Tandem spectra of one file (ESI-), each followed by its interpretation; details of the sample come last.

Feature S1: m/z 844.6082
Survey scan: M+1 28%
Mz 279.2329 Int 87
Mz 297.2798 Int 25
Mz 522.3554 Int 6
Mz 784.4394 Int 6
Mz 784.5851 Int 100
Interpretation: [M+HCOO]- of PC 18:2_19:0, C45H86NO8P (rule-based lipid annotation). Double-bond positions are not determined. It comes off at 17.5 min. Collision energy 21.5.
Fragment ions: m/z 279.2329 C18H31O2-; m/z 297.2798 C19H37O2-; m/z 522.3554 C26H53NO7P-; m/z 784.5851 C44H83NO8P- (C2H4O2 lost)

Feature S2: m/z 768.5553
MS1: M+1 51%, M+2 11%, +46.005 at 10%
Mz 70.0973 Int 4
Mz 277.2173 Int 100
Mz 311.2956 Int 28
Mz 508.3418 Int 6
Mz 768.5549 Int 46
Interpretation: phosphatidylethanolamine; PE 18:3_20:0; C43H80NO8P; [M-H]-. It comes off at 17.9 min. Collision energy 21.5.
Fragment ions: m/z 277.2173 C18H29O2-; m/z 311.2956 C20H39O2-; m/z 508.3418 C25H51NO7P-; m/z 768.5549 C43H79NO8P- precursor

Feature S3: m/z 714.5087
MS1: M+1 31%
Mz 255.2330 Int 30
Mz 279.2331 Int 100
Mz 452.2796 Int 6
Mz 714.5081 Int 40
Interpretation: Level 3: PE 16:0_18:2 | C39H74NO8P | [M-H]-. It comes off at 18.3 min. Collision energy 21.5.
Fragment ions: m/z 255.2330 C16H31O2-; m/z 279.2331 C18H31O2-; m/z 452.2796 C21H43NO7P-; m/z 714.5081 C39H73NO8P- precursor

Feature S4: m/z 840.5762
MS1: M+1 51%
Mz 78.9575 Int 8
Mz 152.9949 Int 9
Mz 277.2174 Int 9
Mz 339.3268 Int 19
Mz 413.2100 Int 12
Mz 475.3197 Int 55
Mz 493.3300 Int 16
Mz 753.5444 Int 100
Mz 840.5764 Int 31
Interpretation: C46H83NO10P-; most likely C46H84NO10P as [M-H]-. No structure assigned. It comes off at 18.4 min. Collision energy 21.5.
Fragment ions: m/z 152.9949 C3H6O5P-; m/z 277.2174 C18H29O2-; m/z 339.3268 C22H43O2-; m/z 413.2100 C21H34O6P-; m/z 475.3197 C25H48O6P-; m/z 493.3300 C25H50O7P-; m/z 753.5444 C43H78O8P- (C3H5NO2 lost); m/z 840.5764 C46H83NO10P- precursor

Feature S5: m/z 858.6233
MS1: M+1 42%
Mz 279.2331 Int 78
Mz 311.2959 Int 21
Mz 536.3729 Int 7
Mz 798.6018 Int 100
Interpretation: [M+HCOO]- of PC 18:2_20:0, C46H88NO8P (rule-based lipid annotation). It comes off at 18.8 min. Collision energy 21.5.
Fragment ions: m/z 279.2331 C18H31O2-; m/z 311.2959 C20H39O2-; m/z 536.3729 C27H55NO7P-; m/z 798.6018 C45H85NO8P- (C2H4O2 lost)

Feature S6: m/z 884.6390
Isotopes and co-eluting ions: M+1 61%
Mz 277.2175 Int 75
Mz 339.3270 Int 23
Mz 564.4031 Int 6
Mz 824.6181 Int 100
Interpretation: Fragments are those of a phosphatidylcholine. Mass fits PC 18:3_22:0, C48H90NO8P, as [M+HCOO]-. Chain lengths come from the fragments; sn-positions and double-bond positions are open. It comes off at 19.5 min. Collision energy 21.5.
Fragment ions: m/z 277.2175 C18H29O2-; m/z 339.3270 C22H43O2-; m/z 564.4031 C29H59NO7P-; m/z 824.6181 C47H87NO8P- (C2H4O2 lost)

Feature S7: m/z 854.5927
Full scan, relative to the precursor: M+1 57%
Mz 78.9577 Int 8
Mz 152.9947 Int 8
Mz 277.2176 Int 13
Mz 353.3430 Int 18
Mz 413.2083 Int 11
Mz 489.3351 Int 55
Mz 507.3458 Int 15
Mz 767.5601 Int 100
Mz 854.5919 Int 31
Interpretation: C47H85NO10P-; most likely C47H86NO10P as [M-H]-. No structure assigned. It comes off at 19.6 min. Collision energy 21.5.
Fragment ions: m/z 277.2176 C18H29O2-; m/z 353.3430 C23H45O2-; m/z 489.3351 C26H50O6P-; m/z 507.3458 C26H52O7P-; m/z 767.5601 C44H80O8P- (C3H5NO2 lost); m/z 854.5919 C47H85NO10P- precursor

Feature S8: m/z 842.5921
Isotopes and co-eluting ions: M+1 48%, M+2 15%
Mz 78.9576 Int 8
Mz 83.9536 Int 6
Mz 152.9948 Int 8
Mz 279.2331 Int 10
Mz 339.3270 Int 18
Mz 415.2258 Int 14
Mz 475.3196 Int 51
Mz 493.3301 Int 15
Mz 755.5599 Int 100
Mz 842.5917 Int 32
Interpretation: C46H85NO10P-; most likely C46H86NO10P as [M-H]-. No structure assigned. Class: Glycerophospholipids. It comes off at 19.8 min. Collision energy 21.5.
Fragment ions: m/z 279.2331 C18H31O2-; m/z 339.3270 C22H43O2-; m/z 415.2258 C21H36O6P-; m/z 475.3196 C25H48O6P-; m/z 493.3301 C25H50O7P-; m/z 755.5599 C43H80O8P- (C3H5NO2 lost); m/z 842.5917 C46H85NO10P- precursor

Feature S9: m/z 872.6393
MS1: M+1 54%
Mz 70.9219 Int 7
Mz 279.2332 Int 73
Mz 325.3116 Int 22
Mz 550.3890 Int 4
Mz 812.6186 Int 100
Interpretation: Fragments are those of a phosphatidylcholine. Mass fits PC 18:2_21:0, C47H90NO8P, as [M+HCOO]-. Double-bond positions are not determined. It comes off at 19.8 min. Collision energy 21.5.
Fragment ions: m/z 279.2332 C18H31O2-; m/z 325.3116 C21H41O2-; m/z 550.3890 C28H57NO7P-; m/z 812.6186 C46H87NO8P- (C2H4O2 lost)

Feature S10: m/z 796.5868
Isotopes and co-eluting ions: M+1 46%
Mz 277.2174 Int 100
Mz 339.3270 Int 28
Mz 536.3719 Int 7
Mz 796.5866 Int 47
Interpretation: phosphatidylethanolamine; PE 18:3_22:0; C45H84NO8P; [M-H]-. It comes off at 20.3 min. Collision energy 21.5.
Fragment ions: m/z 277.2174 C18H29O2-; m/z 339.3270 C22H43O2-; m/z 536.3719 C27H55NO7P-; m/z 796.5866 C45H83NO8P- precursor

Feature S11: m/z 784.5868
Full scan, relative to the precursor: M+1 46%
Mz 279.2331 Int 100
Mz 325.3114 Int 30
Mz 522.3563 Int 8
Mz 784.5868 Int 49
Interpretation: Level 3: PE 18:2_21:0 | C44H84NO8P | [M-H]-. Double-bond positions are not determined. It comes off at 20.5 min. Collision energy 21.5.
Fragment ions: m/z 279.2331 C18H31O2-; m/z 325.3114 C21H41O2-; m/z 522.3563 C26H53NO7P-; m/z 784.5868 C44H83NO8P- precursor

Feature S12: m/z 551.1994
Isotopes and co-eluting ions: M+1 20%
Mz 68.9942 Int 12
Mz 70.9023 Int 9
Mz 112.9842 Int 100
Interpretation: No confident match or formula. It comes off at 20.6 min. Collision energy 21.5.

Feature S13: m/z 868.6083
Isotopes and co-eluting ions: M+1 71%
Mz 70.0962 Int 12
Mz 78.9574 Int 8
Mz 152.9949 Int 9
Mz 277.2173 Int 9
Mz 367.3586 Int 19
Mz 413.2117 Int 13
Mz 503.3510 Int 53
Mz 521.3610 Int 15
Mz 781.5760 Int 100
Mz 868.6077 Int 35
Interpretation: C48H87NO10P-; most likely C48H88NO10P as [M-H]-. No structure assigned. Class: Glycerophospholipids. It comes off at 20.7 min. Collision energy 21.5.
Fragment ions: m/z 152.9949 C3H6O5P-; m/z 277.2173 C18H29O2-; m/z 367.3586 C24H47O2-; m/z 413.2117 C28H29O3-; m/z 503.3510 C27H52O6P-; m/z 521.3610 C27H54O7P-; m/z 781.5760 C45H82O8P- (C3H5NO2 lost); m/z 868.6077 C48H87NO10P- precursor

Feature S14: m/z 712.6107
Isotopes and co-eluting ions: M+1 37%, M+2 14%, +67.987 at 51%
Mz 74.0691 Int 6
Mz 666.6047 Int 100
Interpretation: Ion formula C42H82NO7-; adduct and structure open. It comes off at 20.8 min. Collision energy 21.5.
Fragment ions: m/z 666.6047 C41H80NO5- (CH2O2 lost)

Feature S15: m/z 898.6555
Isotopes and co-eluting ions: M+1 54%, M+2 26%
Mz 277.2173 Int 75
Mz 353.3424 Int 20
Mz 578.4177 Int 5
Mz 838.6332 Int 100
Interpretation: Lipid: PC 18:3_23:0 (C49H92NO8P, [M+HCOO]-). It comes off at 20.8 min. Collision energy 21.5.
Fragment ions: m/z 277.2173 C18H29O2-; m/z 353.3424 C23H45O2-; m/z 578.4177 C30H61NO7P-; m/z 838.6332 C48H89NO8P- (C2H4O2 lost)

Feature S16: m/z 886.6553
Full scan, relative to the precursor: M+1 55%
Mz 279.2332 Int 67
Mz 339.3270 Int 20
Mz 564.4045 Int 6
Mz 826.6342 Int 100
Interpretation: PC 18:2_22:0, C48H92NO8P, [M+HCOO]-; phosphatidylcholine by its class-specific fragments. It comes off at 21.1 min. Collision energy 21.5.
Fragment ions: m/z 279.2332 C18H31O2-; m/z 339.3270 C22H43O2-; m/z 564.4045 C29H59NO7P-; m/z 826.6342 C47H89NO8P- (C2H4O2 lost)

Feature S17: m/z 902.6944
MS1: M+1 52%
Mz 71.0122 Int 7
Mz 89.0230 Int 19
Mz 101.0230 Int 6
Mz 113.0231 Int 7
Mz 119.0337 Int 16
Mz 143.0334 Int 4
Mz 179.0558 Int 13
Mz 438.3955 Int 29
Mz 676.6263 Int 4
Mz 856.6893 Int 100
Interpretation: Ion formula C50H96NO12-; adduct and structure open. It comes off at 21.4 min. Collision energy 21.5.
Fragment ions: m/z 179.0558 C6H11O6-; m/z 438.3955 C27H52NO3-; m/z 676.6263 C43H82NO4-; m/z 856.6893 C49H94NO10- (CH2O2 lost)

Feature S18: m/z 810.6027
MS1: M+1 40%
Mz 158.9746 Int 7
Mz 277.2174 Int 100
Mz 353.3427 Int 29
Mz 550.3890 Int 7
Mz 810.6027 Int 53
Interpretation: Lipid: PE 18:3_23:0 (C46H86NO8P, [M-H]-). It comes off at 21.4 min. Collision energy 21.5.
Fragment ions: m/z 277.2174 C18H29O2-; m/z 353.3427 C23H45O2-; m/z 550.3890 C28H57NO7P-; m/z 810.6027 C46H85NO8P- precursor

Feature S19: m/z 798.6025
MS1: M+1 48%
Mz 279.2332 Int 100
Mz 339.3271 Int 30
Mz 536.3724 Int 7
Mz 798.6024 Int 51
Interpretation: phosphatidylethanolamine; PE 18:2_22:0; C45H86NO8P; [M-H]-. It comes off at 21.6 min. Collision energy 21.5.
Fragment ions: m/z 279.2332 C18H31O2-; m/z 339.3271 C22H43O2-; m/z 536.3724 C27H55NO7P-; m/z 798.6024 C45H85NO8P- precursor

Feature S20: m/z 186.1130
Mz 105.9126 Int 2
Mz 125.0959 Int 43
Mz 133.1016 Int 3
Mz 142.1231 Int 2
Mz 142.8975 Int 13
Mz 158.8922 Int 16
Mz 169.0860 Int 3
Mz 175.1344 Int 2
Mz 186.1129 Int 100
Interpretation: Unassigned. It comes off at 21.7 min. Collision energy 21.5.

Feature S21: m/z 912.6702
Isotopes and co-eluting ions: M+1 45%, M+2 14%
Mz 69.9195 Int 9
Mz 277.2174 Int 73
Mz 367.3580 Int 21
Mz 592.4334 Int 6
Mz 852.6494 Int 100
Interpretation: Fragments are those of a phosphatidylcholine. Mass fits PC 18:3_24:0, C50H94NO8P, as [M+HCOO]-. It comes off at 21.8 min. Collision energy 21.5.
Fragment ions: m/z 277.2174 C18H29O2-; m/z 367.3580 C24H47O2-; m/z 592.4334 C31H63NO7P-; m/z 852.6494 C49H91NO8P- (C2H4O2 lost)

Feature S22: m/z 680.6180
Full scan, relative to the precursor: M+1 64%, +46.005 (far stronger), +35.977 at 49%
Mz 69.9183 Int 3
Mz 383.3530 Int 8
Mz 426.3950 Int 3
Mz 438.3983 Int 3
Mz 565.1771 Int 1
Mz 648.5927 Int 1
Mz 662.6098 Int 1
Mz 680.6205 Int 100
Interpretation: C42H82NO5-; most likely C42H83NO5 as [M-H]-. No structure assigned. It comes off at 22.0 min. Collision energy 21.5.
Fragment ions: m/z 383.3530 C24H47O3-; m/z 426.3950 C26H52NO3-; m/z 648.5927 C41H78NO4- (CH4O lost); m/z 662.6098 C42H80NO4- (H2O lost); m/z 680.6205 C42H82NO5- precursor

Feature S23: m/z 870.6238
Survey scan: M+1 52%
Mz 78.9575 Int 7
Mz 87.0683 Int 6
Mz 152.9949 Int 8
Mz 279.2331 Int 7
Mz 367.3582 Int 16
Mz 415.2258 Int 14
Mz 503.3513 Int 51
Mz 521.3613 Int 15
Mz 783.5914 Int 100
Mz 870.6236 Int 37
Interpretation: C48H89NO10P-; most likely C48H90NO10P as [M-H]-. No structure assigned. It comes off at 22.0 min. Collision energy 21.5.
Fragment ions: m/z 152.9949 C3H6O5P-; m/z 279.2331 C18H31O2-; m/z 367.3582 C24H47O2-; m/z 415.2258 C21H36O6P-; m/z 503.3513 C27H52O6P-; m/z 521.3613 C27H54O7P-; m/z 783.5914 C45H84O8P- (C3H5NO2 lost); m/z 870.6236 C48H89NO10P- precursor

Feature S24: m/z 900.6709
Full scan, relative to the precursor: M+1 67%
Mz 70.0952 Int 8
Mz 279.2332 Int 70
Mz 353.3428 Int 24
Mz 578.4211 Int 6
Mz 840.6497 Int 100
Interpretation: Level 3: PC 18:2_23:0 | C49H94NO8P | [M+HCOO]-. Chain lengths come from the fragments; sn-positions and double-bond positions are open. It comes off at 22.2 min. Collision energy 21.5.
Fragment ions: m/z 279.2332 C18H31O2-; m/z 353.3428 C23H45O2-; m/z 840.6497 C48H91NO8P- (C2H4O2 lost)

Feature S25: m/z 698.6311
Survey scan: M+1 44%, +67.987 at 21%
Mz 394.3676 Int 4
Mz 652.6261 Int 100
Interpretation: Ion formula C42H84NO6-; adduct and structure open. It comes off at 22.3 min. Collision energy 21.5.
Fragment ions: m/z 652.6261 C41H82NO4- (CH2O2 lost)

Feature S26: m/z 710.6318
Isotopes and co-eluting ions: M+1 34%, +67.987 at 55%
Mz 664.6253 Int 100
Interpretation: Ion formula C43H84NO6-; adduct and structure open. It comes off at 22.5 min. Collision energy 21.5.
Fragment ions: m/z 664.6253 C42H82NO4- (CH2O2 lost)

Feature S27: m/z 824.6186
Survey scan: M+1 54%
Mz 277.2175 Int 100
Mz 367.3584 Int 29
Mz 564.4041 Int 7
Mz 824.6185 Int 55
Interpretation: phosphatidylethanolamine; PE 18:3_24:0; C47H88NO8P; [M-H]-. Double-bond positions are not determined. It comes off at 22.5 min. Collision energy 21.5.
Fragment ions: m/z 277.2175 C18H29O2-; m/z 367.3584 C24H47O2-; m/z 564.4041 C29H59NO7P-; m/z 824.6185 C47H87NO8P- precursor

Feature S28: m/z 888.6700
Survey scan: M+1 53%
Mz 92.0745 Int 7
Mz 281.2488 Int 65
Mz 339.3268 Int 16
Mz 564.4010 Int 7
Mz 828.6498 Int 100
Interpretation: Lipid: PC 18:1_22:0 (C48H94NO8P, [M+HCOO]-). It comes off at 22.6 min. Collision energy 21.5.
Fragment ions: m/z 281.2488 C18H33O2-; m/z 339.3268 C22H43O2-; m/z 828.6498 C47H91NO8P- (C2H4O2 lost)

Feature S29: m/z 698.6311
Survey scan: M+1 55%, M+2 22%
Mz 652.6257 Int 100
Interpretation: Ion formula C42H84NO6-; adduct and structure open. It comes off at 22.7 min. Collision energy 21.5.
Fragment ions: m/z 652.6257 C41H82NO4- (CH2O2 lost)

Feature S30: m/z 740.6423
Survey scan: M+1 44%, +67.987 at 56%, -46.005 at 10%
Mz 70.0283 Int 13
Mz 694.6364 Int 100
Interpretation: Ion formula C44H86NO7-; adduct and structure open. It comes off at 22.7 min. Collision energy 21.5.
Fragment ions: m/z 694.6364 C43H84NO5- (CH2O2 lost)

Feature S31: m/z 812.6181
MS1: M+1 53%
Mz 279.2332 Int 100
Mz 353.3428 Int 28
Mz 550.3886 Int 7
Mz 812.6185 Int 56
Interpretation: Level 3: PE 18:2_23:0 | C46H88NO8P | [M-H]-. Double-bond positions are not determined. It comes off at 22.8 min. Collision energy 21.5.
Fragment ions: m/z 279.2332 C18H31O2-; m/z 353.3428 C23H45O2-; m/z 550.3886 C28H57NO7P-; m/z 812.6185 C46H87NO8P- precursor

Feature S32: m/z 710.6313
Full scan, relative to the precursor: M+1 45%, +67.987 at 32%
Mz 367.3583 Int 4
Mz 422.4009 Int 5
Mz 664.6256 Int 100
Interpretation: Ion formula C43H84NO6-; adduct and structure open. Class: Sphingolipids. It comes off at 22.9 min. Collision energy 21.5.
Fragment ions: m/z 367.3583 C24H47O2-; m/z 422.4009 C27H52NO2-; m/z 664.6256 C42H82NO4- (CH2O2 lost)

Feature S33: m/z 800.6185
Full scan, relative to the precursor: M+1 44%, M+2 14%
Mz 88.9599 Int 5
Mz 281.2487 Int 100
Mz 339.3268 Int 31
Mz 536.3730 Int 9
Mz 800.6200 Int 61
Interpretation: C45H87NO8P-; most likely C45H88NO8P as [M-H]-. No structure assigned. Class: Glycerophospholipids. It comes off at 23.1 min. Collision energy 21.5.
Fragment ions: m/z 281.2487 C18H33O2-; m/z 339.3268 C22H43O2-; m/z 536.3730 C27H55NO7P-; m/z 800.6200 C45H87NO8P- precursor

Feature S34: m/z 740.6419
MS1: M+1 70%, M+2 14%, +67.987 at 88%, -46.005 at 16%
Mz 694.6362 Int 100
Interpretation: Ion formula C44H86NO7-; adduct and structure open. It comes off at 23.1 min. Collision energy 21.5.
Fragment ions: m/z 694.6362 C43H84NO5- (CH2O2 lost)

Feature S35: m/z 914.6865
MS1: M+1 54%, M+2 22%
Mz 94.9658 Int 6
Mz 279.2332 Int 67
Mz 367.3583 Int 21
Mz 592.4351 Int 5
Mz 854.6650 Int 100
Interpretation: Level 3: PC 18:2_24:0 | C50H96NO8P | [M+HCOO]-. Chain lengths come from the fragments; sn-positions and double-bond positions are open. It comes off at 23.3 min. Collision energy 21.5.
Fragment ions: m/z 279.2332 C18H31O2-; m/z 367.3583 C24H47O2-; m/z 592.4351 C31H63NO7P-; m/z 854.6650 C49H93NO8P- (C2H4O2 lost)

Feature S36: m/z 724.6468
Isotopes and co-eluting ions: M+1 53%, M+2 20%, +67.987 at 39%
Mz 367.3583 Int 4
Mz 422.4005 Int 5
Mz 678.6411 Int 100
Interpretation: Ion formula C44H86NO6-; adduct and structure open. It comes off at 23.5 min. Collision energy 21.5.
Fragment ions: m/z 367.3583 C24H47O2-; m/z 422.4005 C27H52NO2-; m/z 678.6411 C43H84NO4- (CH2O2 lost)

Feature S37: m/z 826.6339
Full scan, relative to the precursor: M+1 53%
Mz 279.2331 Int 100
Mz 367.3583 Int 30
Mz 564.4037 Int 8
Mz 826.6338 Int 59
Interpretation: Lipid: PE 18:2_24:0 (C47H90NO8P, [M-H]-). It comes off at 23.8 min. Collision energy 21.5.
Fragment ions: m/z 279.2331 C18H31O2-; m/z 367.3583 C24H47O2-; m/z 564.4037 C29H59NO7P-; m/z 826.6338 C47H89NO8P- precursor

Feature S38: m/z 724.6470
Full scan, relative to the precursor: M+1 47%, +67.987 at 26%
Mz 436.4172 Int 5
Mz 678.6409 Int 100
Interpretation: Ion formula C44H86NO6-; adduct and structure open. It comes off at 23.9 min. Collision energy 21.5.
Fragment ions: m/z 436.4172 C28H54NO2-; m/z 678.6409 C43H84NO4- (CH2O2 lost)

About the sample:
Sample origin: Solanum lycopersicum
Instrument: Thermo Q Exactive Plus Orbitrap
Strain: Moneymaker
Method: C30 reversed phase, negative mode
Extract: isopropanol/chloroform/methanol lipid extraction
Treatment: control (no waterlogging)
Material: roots
Run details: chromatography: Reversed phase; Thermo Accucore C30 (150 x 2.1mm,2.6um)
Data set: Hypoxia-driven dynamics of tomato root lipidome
